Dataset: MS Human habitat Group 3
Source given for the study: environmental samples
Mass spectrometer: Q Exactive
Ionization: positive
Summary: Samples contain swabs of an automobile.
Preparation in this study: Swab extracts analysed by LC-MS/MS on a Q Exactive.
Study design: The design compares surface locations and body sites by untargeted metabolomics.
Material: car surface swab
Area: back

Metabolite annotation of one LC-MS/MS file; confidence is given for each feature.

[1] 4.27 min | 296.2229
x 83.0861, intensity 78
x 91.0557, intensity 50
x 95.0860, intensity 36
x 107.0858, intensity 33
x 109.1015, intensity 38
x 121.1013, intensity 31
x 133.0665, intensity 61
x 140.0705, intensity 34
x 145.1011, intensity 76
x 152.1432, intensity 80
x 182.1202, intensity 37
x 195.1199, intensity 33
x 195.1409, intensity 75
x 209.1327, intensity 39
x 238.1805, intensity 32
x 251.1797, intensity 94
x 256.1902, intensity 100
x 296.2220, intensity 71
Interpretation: The ion is C17H30NO3+. Estimated probability 0.90.
Peak formulas, by exact mass: m/z 83.0861 C6H11+; m/z 95.0860 C7H11+; m/z 107.0858 C8H11+ (C9H19NO3 lost); m/z 109.1015 C8H13+ (C9H17NO3 lost); m/z 121.1013 C9H13+ (C8H17NO3 lost); m/z 140.0705 C7H10NO2+ (C10H20O lost); m/z 145.1011 C11H13+ (C6H17NO3 lost); m/z 152.1432 C10H18N+ (C7H12O3 lost); m/z 238.1805 C14H24NO2+ (C3H6O lost); m/z 256.1902 C14H26NO3+ (C3H4 lost); m/z 296.2220 precursor

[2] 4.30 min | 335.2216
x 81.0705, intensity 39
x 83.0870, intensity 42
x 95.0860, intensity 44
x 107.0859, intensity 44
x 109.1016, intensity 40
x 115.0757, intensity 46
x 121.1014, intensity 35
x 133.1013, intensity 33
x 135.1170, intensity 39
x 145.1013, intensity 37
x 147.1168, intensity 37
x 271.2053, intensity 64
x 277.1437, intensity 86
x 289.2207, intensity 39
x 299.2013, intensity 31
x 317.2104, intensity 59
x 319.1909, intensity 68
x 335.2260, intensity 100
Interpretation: No annotation.

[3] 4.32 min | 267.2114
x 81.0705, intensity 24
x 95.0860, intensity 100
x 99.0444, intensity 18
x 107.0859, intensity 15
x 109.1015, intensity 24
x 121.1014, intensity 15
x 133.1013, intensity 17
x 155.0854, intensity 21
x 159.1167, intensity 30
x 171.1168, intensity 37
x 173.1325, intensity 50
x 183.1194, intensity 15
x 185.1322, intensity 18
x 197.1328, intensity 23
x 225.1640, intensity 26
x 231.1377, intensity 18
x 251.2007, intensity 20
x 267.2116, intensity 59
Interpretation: The ion is C20H27+. Estimated probability 1.00.
Peak formulas, by exact mass: m/z 81.0705 C6H9+ (C14H18 lost); m/z 95.0860 C7H11+ (C13H16 lost); m/z 107.0859 C8H11+ (C12H16 lost); m/z 109.1015 C8H13+ (C12H14 lost); m/z 121.1014 C9H13+ (C11H14 lost); m/z 155.0854 C12H11+ (C8H16 lost); m/z 159.1167 C12H15+ (C8H12 lost); m/z 171.1168 C13H15+ (C7H12 lost); m/z 173.1325 C13H17+ (C7H10 lost); m/z 185.1322 C14H17+ (C6H10 lost); m/z 197.1328 C15H17+ (C5H10 lost); m/z 225.1640 C17H21+ (C3H6 lost); m/z 267.2116 precursor

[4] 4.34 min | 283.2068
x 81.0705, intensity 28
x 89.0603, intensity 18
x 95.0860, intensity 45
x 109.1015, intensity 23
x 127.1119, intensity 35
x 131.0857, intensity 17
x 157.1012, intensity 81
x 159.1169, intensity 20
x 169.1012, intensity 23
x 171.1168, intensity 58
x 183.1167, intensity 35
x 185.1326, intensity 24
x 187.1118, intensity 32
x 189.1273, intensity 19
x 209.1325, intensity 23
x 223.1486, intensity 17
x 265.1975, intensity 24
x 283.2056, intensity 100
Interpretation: The ion is C20H27O+. Estimated probability 1.00.
Peak formulas, by exact mass: m/z 81.0705 C6H9+; m/z 95.0860 C7H11+ (C13H16O lost); m/z 109.1015 C8H13+ (C12H14O lost); m/z 127.1119 C8H15O+ (C12H12 lost); m/z 131.0857 C10H11+ (C10H16O lost); m/z 157.1012 C12H13+ (C8H14O lost); m/z 159.1169 C12H15+ (C8H12O lost); m/z 169.1012 C13H13+ (C7H14O lost); m/z 171.1168 C13H15+ (C7H12O lost); m/z 183.1167 C14H15+ (C6H12O lost); m/z 185.1326 C14H17+ (C6H10O lost); m/z 187.1118 C13H15O+ (C7H12 lost); m/z 189.1273 C13H17O+ (C7H10 lost); m/z 209.1325 C16H17+ (C4H10O lost); m/z 223.1486 C17H19+ (C3H8O lost); m/z 283.2056 precursor

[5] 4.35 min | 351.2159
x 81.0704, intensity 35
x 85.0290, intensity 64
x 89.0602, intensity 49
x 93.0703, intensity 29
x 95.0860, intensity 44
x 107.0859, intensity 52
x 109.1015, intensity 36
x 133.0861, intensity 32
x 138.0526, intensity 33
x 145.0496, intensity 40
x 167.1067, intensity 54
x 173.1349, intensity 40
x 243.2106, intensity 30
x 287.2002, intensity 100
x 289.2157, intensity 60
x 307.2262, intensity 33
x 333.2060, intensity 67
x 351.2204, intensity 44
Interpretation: The ion is C20H31O5+. Estimated probability 1.00.
Peak formulas, by exact mass: m/z 81.0704 C6H9+; m/z 85.0290 C4H5O2+; m/z 93.0703 C7H9+; m/z 95.0860 C7H11+; m/z 107.0859 C8H11+; m/z 109.1015 C8H13+; m/z 145.0496 C6H9O4+; m/z 167.1067 C10H15O2+ (C10H16O3 lost); m/z 243.2106 C18H27+ (C2H4O5 lost); m/z 287.2002 C19H27O2+ (CH2O2 + H2O lost); m/z 289.2157 C19H29O2+ (CH2O3 lost); m/z 307.2262 C19H31O3+ (CO2 lost); m/z 333.2060 C20H29O4+ (H2O lost); m/z 351.2204 precursor

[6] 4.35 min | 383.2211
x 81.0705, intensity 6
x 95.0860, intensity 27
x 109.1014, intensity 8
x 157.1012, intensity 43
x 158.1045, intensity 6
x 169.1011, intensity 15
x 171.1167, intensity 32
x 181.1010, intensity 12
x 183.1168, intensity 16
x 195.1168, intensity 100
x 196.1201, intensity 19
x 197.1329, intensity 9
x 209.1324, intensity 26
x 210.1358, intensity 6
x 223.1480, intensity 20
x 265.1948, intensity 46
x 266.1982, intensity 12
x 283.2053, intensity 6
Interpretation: The ion is C24H31O4+. Class: Prenol lipids. Estimated probability 0.99.
Peak formulas, by exact mass: m/z 81.0705 C6H9+; m/z 95.0860 C7H11+; m/z 109.1014 C8H13+; m/z 157.1012 C12H13+; m/z 169.1011 C13H13+; m/z 171.1167 C13H15+; m/z 181.1010 C14H13+; m/z 183.1168 C14H15+; m/z 195.1168 C15H15+ (C9H16O4 lost); m/z 197.1329 C15H17+ (C9H14O4 lost); m/z 209.1324 C16H17+ (C8H14O4 lost); m/z 223.1480 C17H19+ (C7H12O4 lost); m/z 265.1948 C20H25+ (C4H6O4 lost); m/z 283.2053 C20H27O+ (C4H4O3 lost)

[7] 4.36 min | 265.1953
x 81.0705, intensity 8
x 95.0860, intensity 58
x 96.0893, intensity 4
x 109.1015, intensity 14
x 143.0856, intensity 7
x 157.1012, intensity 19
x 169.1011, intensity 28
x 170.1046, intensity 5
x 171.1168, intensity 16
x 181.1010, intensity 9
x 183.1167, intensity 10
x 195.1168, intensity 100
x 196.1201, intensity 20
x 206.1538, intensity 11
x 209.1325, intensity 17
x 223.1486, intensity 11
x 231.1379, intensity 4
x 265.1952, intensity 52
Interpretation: The ion is C20H25+. Estimated probability 1.00.
Structure candidates for C20H28O2 [M+H-2H2O]+, most likely first: C=C(C)c1ccc2c(c1)C(O)CC1C(C)(CO)CCCC21C (0.13); other (0.87)
Peak formulas, by exact mass: m/z 81.0705 C6H9+ (C14H16 lost); m/z 95.0860 C7H11+ (C13H14 lost); m/z 109.1015 C8H13+ (C12H12 lost); m/z 143.0856 C11H11+ (C9H14 lost); m/z 157.1012 C12H13+ (C8H12 lost); m/z 169.1011 C13H13+ (C7H12 lost); m/z 171.1168 C13H15+ (C7H10 lost); m/z 181.1010 C14H13+ (C6H12 lost); m/z 183.1167 C14H15+ (C6H10 lost); m/z 195.1168 C15H15+ (C5H10 lost); m/z 209.1325 C16H17+ (C4H8 lost); m/z 223.1486 C17H19+ (C3H6 lost); m/z 265.1952 precursor

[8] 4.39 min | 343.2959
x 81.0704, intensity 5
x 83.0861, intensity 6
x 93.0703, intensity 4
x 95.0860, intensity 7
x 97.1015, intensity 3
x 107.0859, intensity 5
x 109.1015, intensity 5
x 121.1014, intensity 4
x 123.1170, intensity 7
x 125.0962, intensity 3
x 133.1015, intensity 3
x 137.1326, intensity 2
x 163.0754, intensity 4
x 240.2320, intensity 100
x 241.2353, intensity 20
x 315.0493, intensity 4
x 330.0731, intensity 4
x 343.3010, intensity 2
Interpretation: The ion is C19H39N2O3+. Estimated probability 1.00.
Peak formulas, by exact mass: m/z 81.0704 C6H9+; m/z 83.0861 C6H11+; m/z 95.0860 C7H11+; m/z 107.0859 C8H11+; m/z 109.1015 C8H13+; m/z 121.1014 C9H13+; m/z 123.1170 C9H15+; m/z 240.2320 C15H30NO+ (C4H9NO2 lost)

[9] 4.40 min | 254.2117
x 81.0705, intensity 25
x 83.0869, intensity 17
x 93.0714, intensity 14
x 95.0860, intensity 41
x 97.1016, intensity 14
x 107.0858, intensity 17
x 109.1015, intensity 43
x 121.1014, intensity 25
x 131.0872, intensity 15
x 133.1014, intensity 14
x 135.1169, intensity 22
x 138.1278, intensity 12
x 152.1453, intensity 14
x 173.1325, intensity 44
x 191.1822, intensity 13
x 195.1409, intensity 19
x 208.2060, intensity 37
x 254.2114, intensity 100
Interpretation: The ion is C15H28NO2+. Estimated probability 0.99.
Peak formulas, by exact mass: m/z 81.0705 C6H9+ (C9H19NO2 lost); m/z 95.0860 C7H11+ (C8H17NO2 lost); m/z 97.1016 C7H13+ (C8H15NO2 lost); m/z 107.0858 C8H11+ (C7H17NO2 lost); m/z 109.1015 C8H13+ (C7H15NO2 lost); m/z 121.1014 C9H13+ (C6H15NO2 lost); m/z 135.1169 C10H15+ (C5H13NO2 lost); m/z 138.1278 C9H16N+ (C6H12O2 lost); m/z 173.1325 C13H17+ (C2H11NO2 lost); m/z 208.2060 C14H26N+ (CH2O2 lost); m/z 254.2114 precursor

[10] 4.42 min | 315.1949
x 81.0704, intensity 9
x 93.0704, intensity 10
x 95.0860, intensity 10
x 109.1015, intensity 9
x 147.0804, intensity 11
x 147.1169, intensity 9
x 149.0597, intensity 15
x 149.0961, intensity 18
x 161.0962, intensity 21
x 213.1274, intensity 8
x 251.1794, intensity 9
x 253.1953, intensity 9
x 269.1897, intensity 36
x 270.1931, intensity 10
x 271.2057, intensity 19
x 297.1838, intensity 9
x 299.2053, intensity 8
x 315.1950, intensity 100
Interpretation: The ion is C20H27O3+. Estimated probability 0.99.
Structure candidates for C20H26O3 [M+H]+, most likely first: CC(C)c1ccc2c(c1)C(=O)CC1C(C)(C(=O)O)CCCC21C (0.06); 12-Oxograndiflorenic acid, C=C1CC23CCC4C(C)(C(=O)O)CCCC4(C)C2=CC(=O)C1C3 (0.04); other (0.90)
Peak formulas, by exact mass: m/z 81.0704 C6H9+; m/z 93.0704 C7H9+; m/z 95.0860 C7H11+; m/z 109.1015 C8H13+; m/z 147.0804 C10H11O+ (C10H16O2 lost); m/z 147.1169 C11H15+ (C9H12O3 lost); m/z 149.0597 C9H9O2+ (C11H18O lost); m/z 149.0961 C10H13O+ (C10H14O2 lost); m/z 161.0962 C11H13O+ (C9H14O2 lost); m/z 213.1274 C15H17O+ (C5H10O2 lost); m/z 251.1794 C19H23+ (CH2O2 + H2O lost); m/z 253.1953 C19H25+ (CH2O3 lost); m/z 269.1897 C19H25O+ (CH2O2 lost); m/z 271.2057 C19H27O+ (CO2 lost); m/z 297.1838 C20H25O2+ (H2O lost); m/z 315.1950 precursor

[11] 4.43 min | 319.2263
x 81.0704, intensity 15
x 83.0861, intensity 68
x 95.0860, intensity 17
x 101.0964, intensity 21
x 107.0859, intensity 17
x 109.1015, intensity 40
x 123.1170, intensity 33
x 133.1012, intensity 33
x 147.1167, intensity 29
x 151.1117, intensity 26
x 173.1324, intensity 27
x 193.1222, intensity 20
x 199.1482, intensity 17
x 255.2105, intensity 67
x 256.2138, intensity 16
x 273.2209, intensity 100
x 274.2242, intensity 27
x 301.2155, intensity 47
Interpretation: The ion is C20H31O3+. Class: Prenol lipids. Estimated probability 1.00.
Peak formulas, by exact mass: m/z 81.0704 C6H9+; m/z 83.0861 C6H11+; m/z 95.0860 C7H11+; m/z 101.0964 C6H13O+; m/z 107.0859 C8H11+; m/z 109.1015 C8H13+; m/z 123.1170 C9H15+ (C11H16O3 lost); m/z 147.1167 C11H15+ (C9H16O3 lost); m/z 151.1117 C10H15O+ (C10H16O2 lost); m/z 173.1324 C13H17+ (C7H14O3 lost); m/z 193.1222 C12H17O2+ (C8H14O lost); m/z 199.1482 C15H19+ (C5H12O3 lost); m/z 255.2105 C19H27+ (CH2O2 + H2O lost); m/z 273.2209 C19H29O+ (CH2O2 lost); m/z 301.2155 C20H29O2+ (H2O lost)

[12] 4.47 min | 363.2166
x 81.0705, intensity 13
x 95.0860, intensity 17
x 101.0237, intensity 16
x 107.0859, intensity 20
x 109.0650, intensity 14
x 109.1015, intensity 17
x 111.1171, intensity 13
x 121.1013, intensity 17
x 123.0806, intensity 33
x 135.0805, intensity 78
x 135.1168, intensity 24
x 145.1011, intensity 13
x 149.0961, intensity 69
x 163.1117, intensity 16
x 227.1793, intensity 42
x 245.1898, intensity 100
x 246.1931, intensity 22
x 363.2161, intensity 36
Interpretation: Likely formula C21H30O5 ([M+H]+, ion C21H31O5+). Estimated probability 0.98.
Structure candidates for C21H30O5 [M+H]+, most likely first: CC1(COC(=O)CCC(=O)O)CCCC2(C)C3CCC(=O)C=C3CCC12 (0.12); C=CC1CCC23CCC(=O)C2C(C(C)CC3)C(OC(=O)COC(C)=O)C1 (0.06); other (0.82)
Peak formulas, by exact mass: m/z 81.0705 C6H9+; m/z 95.0860 C7H11+; m/z 101.0237 C4H5O3+; m/z 107.0859 C8H11+; m/z 109.0650 C7H9O+; m/z 109.1015 C8H13+; m/z 111.1171 C8H15+; m/z 121.1013 C9H13+; m/z 123.0806 C8H11O+; m/z 135.0805 C9H11O+; m/z 135.1168 C10H15+; m/z 145.1011 C11H13+; m/z 149.0961 C10H13O+; m/z 163.1117 C11H15O+; m/z 227.1793 C17H23+ (C4H8O5 lost); m/z 245.1898 C17H25O+ (C4H6O4 lost); m/z 363.2161 precursor

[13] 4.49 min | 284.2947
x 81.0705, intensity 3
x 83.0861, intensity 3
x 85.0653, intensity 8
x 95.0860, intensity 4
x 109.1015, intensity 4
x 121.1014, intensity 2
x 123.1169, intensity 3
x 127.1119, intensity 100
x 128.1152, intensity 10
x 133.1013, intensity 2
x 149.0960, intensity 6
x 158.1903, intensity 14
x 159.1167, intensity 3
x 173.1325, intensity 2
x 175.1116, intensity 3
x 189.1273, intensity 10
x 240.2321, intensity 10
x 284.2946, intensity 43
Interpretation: The ion is C18H38NO+. Estimated probability 0.99.
Peak formulas, by exact mass: m/z 85.0653 C5H9O+ (C13H29N lost); m/z 95.0860 C7H11+ (C11H27NO lost); m/z 109.1015 C8H13+ (C10H25NO lost); m/z 127.1119 C8H15O+ (C10H23N lost); m/z 158.1903 C10H24N+ (C8H14O lost); m/z 240.2321 C15H30NO+ (C3H8 lost); m/z 284.2946 precursor

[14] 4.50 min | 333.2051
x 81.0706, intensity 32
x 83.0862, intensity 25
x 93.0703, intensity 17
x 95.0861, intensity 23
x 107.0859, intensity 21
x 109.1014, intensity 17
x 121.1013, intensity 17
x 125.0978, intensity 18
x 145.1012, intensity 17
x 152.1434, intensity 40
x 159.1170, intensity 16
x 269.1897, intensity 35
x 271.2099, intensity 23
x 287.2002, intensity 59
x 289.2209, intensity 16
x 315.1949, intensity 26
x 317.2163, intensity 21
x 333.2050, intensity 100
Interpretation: Likely formula C20H28O4 ([M+H]+, ion C20H29O4+). Estimated probability 1.00.
Structure candidates for C20H28O4 [M+H]+, most likely first: Marrubiin, CC1CC2OC(=O)C3(C)CCCC(C)(C23)C1(O)CCc1ccoc1 (0.44); Gibberellin A12, C=C1CC23CC1CCC2C1(C)CCCC(C)(C(=O)O)C1C3C(=O)O (0.12); CC12CCC3C4(C)CCCC5(C)C(=O)OC(C54)C(O)C3(CC1=O)C2 (0.04); CC1CCC2C3(C)CCCC2(OC3=O)C1(C)CCC1=CC(=O)OC1 (0.03); other (0.37)
Peak formulas, by exact mass: m/z 81.0706 C6H9+; m/z 83.0862 C6H11+; m/z 93.0703 C7H9+; m/z 95.0861 C7H11+; m/z 107.0859 C8H11+; m/z 109.1014 C8H13+; m/z 121.1013 C9H13+; m/z 145.1012 C11H13+ (C9H16O4 lost); m/z 159.1170 C12H15+ (C8H14O4 lost); m/z 269.1897 C19H25O+ (CH2O2 + H2O lost); m/z 287.2002 C19H27O2+ (CH2O2 lost); m/z 315.1949 C20H27O3+ (H2O lost); m/z 333.2050 precursor

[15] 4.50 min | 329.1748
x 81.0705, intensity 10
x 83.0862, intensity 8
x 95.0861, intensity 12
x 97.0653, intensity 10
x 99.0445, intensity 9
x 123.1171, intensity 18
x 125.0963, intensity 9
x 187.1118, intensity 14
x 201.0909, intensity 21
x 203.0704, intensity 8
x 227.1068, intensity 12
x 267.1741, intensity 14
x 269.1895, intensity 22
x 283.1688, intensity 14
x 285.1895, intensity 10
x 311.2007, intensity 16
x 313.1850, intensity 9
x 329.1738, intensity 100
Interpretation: The ion is C20H25O4+. Estimated probability 0.99.
Peak formulas, by exact mass: m/z 81.0705 C6H9+; m/z 83.0862 C6H11+; m/z 95.0861 C7H11+; m/z 97.0653 C6H9O+; m/z 99.0445 C5H7O2+; m/z 123.1171 C9H15+; m/z 125.0963 C8H13O+; m/z 187.1118 C13H15O+ (C7H10O3 lost); m/z 201.0909 C13H13O2+ (C7H12O2 lost); m/z 203.0704 C12H11O3+ (C8H14O lost); m/z 227.1068 C15H15O2+ (C5H10O2 lost); m/z 267.1741 C19H23O+ (CH2O3 lost); m/z 283.1688 C19H23O2+ (CH2O2 lost); m/z 329.1738 precursor

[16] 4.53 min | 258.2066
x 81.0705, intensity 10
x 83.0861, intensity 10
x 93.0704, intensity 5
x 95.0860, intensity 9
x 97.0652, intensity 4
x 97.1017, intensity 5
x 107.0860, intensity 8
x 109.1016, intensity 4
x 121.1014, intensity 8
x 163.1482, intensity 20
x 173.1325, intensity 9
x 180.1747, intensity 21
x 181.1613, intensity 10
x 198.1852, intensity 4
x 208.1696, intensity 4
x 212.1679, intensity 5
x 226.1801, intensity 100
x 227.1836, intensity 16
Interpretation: Likely formula C14H27NO3 ([M+H]+, ion C14H28NO3+). Estimated probability 0.98.
Structure candidates for C14H27NO3 [M+H]+, most likely first: COC(=O)CCCCCCCCCCCC(N)=O (in silico) (0.09); 14-amino-14-oxotetradecanoic acid, NC(=O)CCCCCCCCCCCCC(=O)O (in silico) (0.03); other (0.88)
Peak formulas, by exact mass: m/z 81.0705 C6H9+ (C8H19NO3 lost); m/z 83.0861 C6H11+ (C8H17NO3 lost); m/z 93.0704 C7H9+ (C7H19NO3 lost); m/z 95.0860 C7H11+ (C7H17NO3 lost); m/z 97.1017 C7H13+ (C7H15NO3 lost); m/z 107.0860 C8H11+ (C6H17NO3 lost); m/z 121.1014 C9H13+ (C5H15NO3 lost); m/z 163.1482 C12H19+ (C2H9NO3 lost); m/z 173.1325 C13H17+ (CH11NO3 lost); m/z 180.1747 C12H22N+ (C2H6O3 lost); m/z 198.1852 C12H24NO+ (C2H4O2 lost); m/z 208.1696 C13H22NO+ (CH6O2 lost); m/z 226.1801 C13H24NO2+ (CH4O lost)

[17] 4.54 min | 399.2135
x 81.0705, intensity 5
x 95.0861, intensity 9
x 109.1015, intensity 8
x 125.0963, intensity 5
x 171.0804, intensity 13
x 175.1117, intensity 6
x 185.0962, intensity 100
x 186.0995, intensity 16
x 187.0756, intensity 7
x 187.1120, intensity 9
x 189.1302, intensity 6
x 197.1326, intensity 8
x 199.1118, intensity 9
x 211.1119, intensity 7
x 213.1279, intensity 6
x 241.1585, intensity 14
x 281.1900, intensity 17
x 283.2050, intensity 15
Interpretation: The ion is C24H31O5+. Estimated probability 0.99.
Structure candidates, most likely first: C=C(C)c1ccc2c(c1)C(=O)CC1C(C)(COC(=O)CCC(=O)O)CCCC21C as [M+H]+ (in silico) (0.11); Abiesadine r, CC(C)(O)c1ccc2c(c1)C(=O)CC1C(C)(COC(=O)CCC(=O)O)CCCC21C as [M+H-H2O]+ (0.10); CC(=O)c1ccc2c(c1)C=CC1C(C)(CCOC(=O)CCC(=O)O)CCCC21C as [M+H]+ (in silico) (0.03); other (0.76)
Peak formulas, by exact mass: m/z 81.0705 C6H9+; m/z 95.0861 C7H11+; m/z 109.1015 C8H13+; m/z 125.0963 C8H13O+; m/z 171.0804 C12H11O+; m/z 175.1117 C12H15O+; m/z 185.0962 C13H13O+; m/z 187.0756 C12H11O2+; m/z 187.1120 C13H15O+; m/z 197.1326 C15H17+; m/z 199.1118 C14H15O+; m/z 211.1119 C15H15O+ (C9H16O4 lost); m/z 213.1279 C15H17O+ (C9H14O4 lost); m/z 241.1585 C17H21O+ (C7H10O4 lost); m/z 281.1900 C20H25O+ (C4H6O4 lost); m/z 283.2050 C20H27O+ (C4H4O4 lost)

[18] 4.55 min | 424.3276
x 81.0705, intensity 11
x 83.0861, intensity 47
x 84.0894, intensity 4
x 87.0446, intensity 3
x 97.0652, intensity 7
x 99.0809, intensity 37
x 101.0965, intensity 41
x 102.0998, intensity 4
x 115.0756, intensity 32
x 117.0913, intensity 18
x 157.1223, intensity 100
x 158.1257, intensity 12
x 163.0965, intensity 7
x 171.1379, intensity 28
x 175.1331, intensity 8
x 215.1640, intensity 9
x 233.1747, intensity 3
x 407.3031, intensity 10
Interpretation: Likely formula C21H42O7 ([M+NH4]+, ion C21H46NO7+). Estimated probability 0.92.
Structure candidates for C21H42O7 [M+NH4]+, most likely first: C=CCOCC(C)OCC(C)OCC(C)OCC(C)OCC(C)OCC(C)O (0.17); C=CCOCCCOCCCOCCCOCCCOCCCOCCCO (in silico) (0.04); other (0.79)
Peak formulas, by exact mass: m/z 81.0705 C6H9+; m/z 83.0861 C6H11+; m/z 97.0652 C6H9O+; m/z 99.0809 C6H11O+; m/z 101.0965 C6H13O+; m/z 115.0756 C6H11O2+; m/z 117.0913 C6H13O2+; m/z 157.1223 C9H17O2+; m/z 163.0965 C7H15O4+; m/z 171.1379 C10H19O2+; m/z 175.1331 C9H19O3+; m/z 215.1640 C12H23O3+; m/z 407.3031 C21H43O7+ (NH3 lost)

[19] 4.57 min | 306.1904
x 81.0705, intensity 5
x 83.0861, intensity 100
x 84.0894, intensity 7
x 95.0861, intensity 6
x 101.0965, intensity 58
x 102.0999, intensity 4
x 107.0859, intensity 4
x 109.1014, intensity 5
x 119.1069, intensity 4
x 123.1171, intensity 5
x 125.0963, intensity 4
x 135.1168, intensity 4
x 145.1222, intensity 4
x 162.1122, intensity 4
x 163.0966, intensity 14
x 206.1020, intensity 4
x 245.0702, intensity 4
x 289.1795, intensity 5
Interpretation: The ion is C14H28NO6+. Estimated probability 0.94.
Peak formulas, by exact mass: m/z 81.0705 C6H9+; m/z 83.0861 C6H11+; m/z 95.0861 C7H11+; m/z 101.0965 C6H13O+; m/z 107.0859 C8H11+ (C6H17NO6 lost); m/z 109.1014 C8H13+ (C6H15NO6 lost); m/z 123.1171 C9H15+ (C5H13NO6 lost); m/z 145.1222 C8H17O2+ (C6H11NO4 lost); m/z 163.0966 C7H15O4+ (C7H13NO2 lost)

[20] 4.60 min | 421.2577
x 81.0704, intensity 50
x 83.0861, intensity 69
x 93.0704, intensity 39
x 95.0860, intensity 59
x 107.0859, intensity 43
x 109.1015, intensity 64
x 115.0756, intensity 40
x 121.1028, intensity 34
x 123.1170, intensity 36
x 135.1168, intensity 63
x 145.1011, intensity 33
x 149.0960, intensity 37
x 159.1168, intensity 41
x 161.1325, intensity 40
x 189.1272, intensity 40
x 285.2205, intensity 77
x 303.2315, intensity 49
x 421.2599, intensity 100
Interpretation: The ion is C24H37O6+. Estimated probability 0.98.
Peak formulas, by exact mass: m/z 81.0704 C6H9+; m/z 83.0861 C6H11+; m/z 93.0704 C7H9+; m/z 95.0860 C7H11+; m/z 107.0859 C8H11+; m/z 109.1015 C8H13+; m/z 115.0756 C6H11O2+; m/z 123.1170 C9H15+; m/z 135.1168 C10H15+; m/z 145.1011 C11H13+; m/z 149.0960 C10H13O+; m/z 159.1168 C12H15+; m/z 161.1325 C12H17+; m/z 189.1272 C13H17O+; m/z 285.2205 C20H29O+ (C4H8O5 lost); m/z 303.2315 C20H31O2+ (C4H6O4 lost); m/z 421.2599 precursor

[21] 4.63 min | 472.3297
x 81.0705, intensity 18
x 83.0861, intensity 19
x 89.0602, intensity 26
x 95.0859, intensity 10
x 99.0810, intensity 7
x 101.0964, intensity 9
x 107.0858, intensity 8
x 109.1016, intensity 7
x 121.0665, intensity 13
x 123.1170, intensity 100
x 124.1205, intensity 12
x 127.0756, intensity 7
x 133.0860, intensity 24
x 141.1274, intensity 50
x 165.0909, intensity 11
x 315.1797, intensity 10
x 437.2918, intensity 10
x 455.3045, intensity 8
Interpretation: Likely formula C25H42O7 ([M+NH4]+, ion C25H46NO7+). Estimated probability 0.95.
Peak formulas, by exact mass: m/z 81.0705 C6H9+; m/z 83.0861 C6H11+; m/z 95.0859 C7H11+; m/z 99.0810 C6H11O+; m/z 101.0964 C6H13O+; m/z 107.0858 C8H11+; m/z 109.1016 C8H13+; m/z 123.1170 C9H15+; m/z 127.0756 C7H11O2+; m/z 141.1274 C9H17O+; m/z 165.0909 C10H13O2+; m/z 315.1797 C16H27O6+ (C9H19NO lost); m/z 437.2918 C25H41O6+ (H2O + NH3 lost)

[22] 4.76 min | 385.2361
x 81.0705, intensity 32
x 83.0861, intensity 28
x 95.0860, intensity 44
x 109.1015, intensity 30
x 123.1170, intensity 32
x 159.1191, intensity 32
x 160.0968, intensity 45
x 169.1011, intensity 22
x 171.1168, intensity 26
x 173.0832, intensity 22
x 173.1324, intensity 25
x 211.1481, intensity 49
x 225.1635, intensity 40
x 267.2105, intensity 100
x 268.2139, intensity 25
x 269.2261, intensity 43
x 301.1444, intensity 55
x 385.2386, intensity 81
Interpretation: The ion is C24H33O4+. Estimated probability 1.00.
Peak formulas, by exact mass: m/z 81.0705 C6H9+; m/z 83.0861 C6H11+; m/z 95.0860 C7H11+; m/z 109.1015 C8H13+; m/z 123.1170 C9H15+; m/z 169.1011 C13H13+; m/z 171.1168 C13H15+; m/z 173.1324 C13H17+; m/z 211.1481 C16H19+ (C8H14O4 lost); m/z 225.1635 C17H21+ (C7H12O4 lost); m/z 267.2105 C20H27+ (C4H6O4 lost); m/z 269.2261 C20H29+ (C4H4O4 lost); m/z 301.1444 C18H21O4+ (C6H12 lost); m/z 385.2386 precursor

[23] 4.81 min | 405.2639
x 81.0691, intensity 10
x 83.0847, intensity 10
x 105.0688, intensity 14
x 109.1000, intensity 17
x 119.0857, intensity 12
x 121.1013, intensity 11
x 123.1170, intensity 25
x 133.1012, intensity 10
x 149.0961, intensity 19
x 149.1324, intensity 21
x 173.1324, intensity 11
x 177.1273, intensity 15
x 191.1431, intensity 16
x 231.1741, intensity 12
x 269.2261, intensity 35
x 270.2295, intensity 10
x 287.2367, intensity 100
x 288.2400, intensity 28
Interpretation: The ion is C24H37O5+. Estimated probability 1.00.
Peak formulas, by exact mass: m/z 81.0691 C6H9+; m/z 83.0847 C6H11+; m/z 119.0857 C9H11+; m/z 121.1013 C9H13+; m/z 123.1170 C9H15+; m/z 149.0961 C10H13O+; m/z 149.1324 C11H17+; m/z 173.1324 C13H17+; m/z 177.1273 C12H17O+; m/z 191.1431 C13H19O+; m/z 231.1741 C16H23O+ (C8H14O4 lost); m/z 269.2261 C20H29+ (C4H8O5 lost); m/z 287.2367 C20H31O+ (C4H6O4 lost)

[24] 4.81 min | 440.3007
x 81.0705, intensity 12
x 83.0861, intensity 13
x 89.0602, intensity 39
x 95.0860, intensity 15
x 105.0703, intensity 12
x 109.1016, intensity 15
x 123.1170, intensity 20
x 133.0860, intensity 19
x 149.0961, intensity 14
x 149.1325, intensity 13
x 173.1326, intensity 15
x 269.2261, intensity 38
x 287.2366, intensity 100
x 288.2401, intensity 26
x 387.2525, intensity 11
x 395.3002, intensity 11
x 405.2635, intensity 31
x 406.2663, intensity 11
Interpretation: Likely formula C24H38O6 ([M+NH4]+, ion C24H42NO6+). Class: Prenol lipids. Estimated probability 0.99.
Peak formulas, by exact mass: m/z 81.0705 C6H9+; m/z 83.0861 C6H11+; m/z 95.0860 C7H11+; m/z 105.0703 C8H9+; m/z 109.1016 C8H13+; m/z 123.1170 C9H15+; m/z 149.0961 C10H13O+; m/z 149.1325 C11H17+; m/z 173.1326 C13H17+; m/z 287.2366 C20H31O+ (C4H11NO5 lost); m/z 387.2525 C24H35O4+ (2 H2O + NH3 lost); m/z 405.2635 C24H37O5+ (H2O + NH3 lost)

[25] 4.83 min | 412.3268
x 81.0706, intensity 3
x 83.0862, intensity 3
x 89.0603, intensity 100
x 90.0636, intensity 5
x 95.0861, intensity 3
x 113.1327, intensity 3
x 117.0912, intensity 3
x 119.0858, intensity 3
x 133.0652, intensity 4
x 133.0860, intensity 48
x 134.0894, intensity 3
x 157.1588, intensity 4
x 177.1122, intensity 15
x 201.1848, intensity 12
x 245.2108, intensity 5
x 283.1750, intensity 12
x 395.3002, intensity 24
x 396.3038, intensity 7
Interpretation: Likely formula C20H42O7 ([M+NH4]+, ion C20H46NO7+). Class: Organooxygen compounds. Estimated probability 1.00.
Structure candidates for C20H42O7 [M+NH4]+, most likely first: CCCCCCCCOCCOCCOCCOCCOCCOCCO (0.38); CCCCC(CC)COCCOCCOCCOCCOCCOCCO (0.04); other (0.58)
Peak formulas, by exact mass: m/z 89.0603 C4H9O2+; m/z 157.1588 C10H21O+; m/z 177.1122 C8H17O4+; m/z 201.1848 C12H25O2+; m/z 283.1750 C12H27O7+ (C8H19N lost); m/z 395.3002 C20H43O7+ (NH3 lost)

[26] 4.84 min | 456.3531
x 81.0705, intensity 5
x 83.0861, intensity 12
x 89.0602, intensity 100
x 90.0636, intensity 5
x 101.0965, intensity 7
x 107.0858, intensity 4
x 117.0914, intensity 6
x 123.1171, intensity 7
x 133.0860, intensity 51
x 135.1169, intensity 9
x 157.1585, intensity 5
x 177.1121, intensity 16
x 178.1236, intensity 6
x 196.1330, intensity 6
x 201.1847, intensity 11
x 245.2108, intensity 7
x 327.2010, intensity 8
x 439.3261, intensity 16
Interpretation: Likely formula C22H46O8 ([M+NH4]+, ion C22H50NO8+). Class: Organooxygen compounds. Estimated probability 0.98.
Structure candidates for C22H46O8 [M+NH4]+, most likely first: CCCCCCCCOCCOCCOCCOCCOCCOCCOCCO (0.50); CCCCC(CC)COCCOCCOCCOCCOCCOCCOCCO (0.07); other (0.43)
Peak formulas, by exact mass: m/z 81.0705 C6H9+; m/z 83.0861 C6H11+; m/z 89.0602 C4H9O2+; m/z 101.0965 C6H13O+; m/z 107.0858 C8H11+; m/z 117.0914 C6H13O2+; m/z 123.1171 C9H15+; m/z 135.1169 C10H15+; m/z 157.1585 C10H21O+; m/z 177.1121 C8H17O4+; m/z 178.1236 C11H16NO+; m/z 196.1330 C11H18NO2+; m/z 201.1847 C12H25O2+; m/z 245.2108 C14H29O3+; m/z 327.2010 C14H31O8+ (C8H19N lost); m/z 439.3261 C22H47O8+ (NH3 lost)

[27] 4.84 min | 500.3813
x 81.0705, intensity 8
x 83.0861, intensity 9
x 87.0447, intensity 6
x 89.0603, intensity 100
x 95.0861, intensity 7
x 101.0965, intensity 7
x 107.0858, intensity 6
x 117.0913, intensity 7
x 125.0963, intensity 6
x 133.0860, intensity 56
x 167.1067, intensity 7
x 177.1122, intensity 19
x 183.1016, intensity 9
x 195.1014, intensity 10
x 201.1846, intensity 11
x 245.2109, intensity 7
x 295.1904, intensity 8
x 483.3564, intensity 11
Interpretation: Likely formula C24H50O9 ([M+NH4]+, ion C24H54NO9+). Class: Organooxygen compounds. Estimated probability 0.99.
Structure candidates for C24H50O9 [M+NH4]+, most likely first: CCCCCCCCOCCOCCOCCOCCOCCOCCOCCOCCO (0.37); other (0.63)
Peak formulas, by exact mass: m/z 81.0705 C6H9+; m/z 83.0861 C6H11+; m/z 87.0447 C4H7O2+; m/z 89.0603 C4H9O2+; m/z 95.0861 C7H11+; m/z 101.0965 C6H13O+; m/z 107.0858 C8H11+; m/z 117.0913 C6H13O2+; m/z 125.0963 C8H13O+; m/z 167.1067 C10H15O2+; m/z 177.1122 C8H17O4+; m/z 183.1016 C10H15O3+; m/z 195.1014 C11H15O3+; m/z 201.1846 C12H25O2+; m/z 245.2109 C14H29O3+

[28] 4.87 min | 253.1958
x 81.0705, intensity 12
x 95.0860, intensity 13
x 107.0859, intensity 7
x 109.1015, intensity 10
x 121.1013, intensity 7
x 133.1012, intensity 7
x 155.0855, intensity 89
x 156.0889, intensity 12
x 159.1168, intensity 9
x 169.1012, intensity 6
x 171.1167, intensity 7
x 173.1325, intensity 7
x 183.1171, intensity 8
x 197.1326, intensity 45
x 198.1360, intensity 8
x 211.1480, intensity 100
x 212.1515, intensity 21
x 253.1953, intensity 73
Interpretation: The ion is C19H25+. Estimated probability 1.00.
Peak formulas, by exact mass: m/z 81.0705 C6H9+ (C13H16 lost); m/z 95.0860 C7H11+ (C12H14 lost); m/z 107.0859 C8H11+ (C11H14 lost); m/z 109.1015 C8H13+ (C11H12 lost); m/z 121.1013 C9H13+ (C10H12 lost); m/z 155.0855 C12H11+ (C7H14 lost); m/z 159.1168 C12H15+ (C7H10 lost); m/z 169.1012 C13H13+ (C6H12 lost); m/z 171.1167 C13H15+ (C6H10 lost); m/z 173.1325 C13H17+ (C6H8 lost); m/z 183.1171 C14H15+ (C5H10 lost); m/z 197.1326 C15H17+ (C4H8 lost); m/z 211.1480 C16H19+ (C3H6 lost); m/z 253.1953 precursor

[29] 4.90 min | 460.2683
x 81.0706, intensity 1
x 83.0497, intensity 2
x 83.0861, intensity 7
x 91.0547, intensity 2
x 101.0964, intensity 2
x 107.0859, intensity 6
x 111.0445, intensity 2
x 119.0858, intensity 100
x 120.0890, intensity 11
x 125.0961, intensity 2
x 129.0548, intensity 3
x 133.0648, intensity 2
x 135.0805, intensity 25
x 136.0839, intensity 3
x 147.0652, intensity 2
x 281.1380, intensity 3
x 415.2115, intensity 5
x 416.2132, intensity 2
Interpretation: Best formula C25H35N5O2 as [M+Na]+; not identified further.
Peak formulas, by exact mass: m/z 83.0861 C6H11+; m/z 107.0859 C8H11+; m/z 119.0858 C9H11+; m/z 135.0805 C9H11O+; m/z 415.2115 C23H28N4NaO2+ (C2H7N lost)
